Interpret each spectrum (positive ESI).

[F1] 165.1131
strong (>30%): 124.0862 [C6H10N3+ loss of C2H3N] 148.0872 [C8H10N3+ loss of NH3]
medium (5-30%): 123.0793 [C6H9N3+•] 107.0600 [C6H7N2+ loss of C2H6N2] 147.0912 163.0987 125.0892 108.0763 122.0678 83.0625 149.0870 125.0717 95.0611 [C5H7N2+ loss of C3H6N2] 106.0650 [C7H8N+ loss of CH5N3]
ID: Ion formula C8H13N4+; adduct and structure open. RT 729 s.

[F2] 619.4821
strong (>30%): 184.0724 [C5H15NO4P+] 540.0049 558.0171 477.9867
medium (5-30%): 393.9757 475.9944 289.9453 541.0204 455.9821 331.9487 415.9799 413.9790 329.9521 353.9494
ID: Lipid: SM 28:1;O2 (C33H67N2O6P, [M+H]+). RT 470 s.

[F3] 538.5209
strong (>30%): 264.2688 [C18H34N+] 282.2797 [C18H36NO+] 236.2377 [C16H30N+]
medium (5-30%): 265.2742 254.2534 252.2697
weak (<5%): 253.2692 250.2569 520.5108 224.2396 281.2931 363.1651 197.0808 113.1312
ID: Cer 34:1;O2, C34H67NO3, [M+H]+; ceramide by its class-specific fragments. RT 645 s.

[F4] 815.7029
strong (>30%): 184.0731 [C5H15NO4P+]
medium (5-30%): 185.0749
weak (<5%): 208.0006 813.4562 421.1419 683.4608 435.9589 552.9895 740.3284 335.4103 530.3264 486.2620 401.2371 510.9118
ID: SM 42:1;O2, C47H95N2O6P, [M+H]+; sphingomyelin by its class-specific fragments. RT 424 s.

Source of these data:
Source: Homo sapiens
MS platform: maXis
Extract: methanol-water (4:1)
Method: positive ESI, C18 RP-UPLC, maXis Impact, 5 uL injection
Material: breast milk
Clinical group: healthy
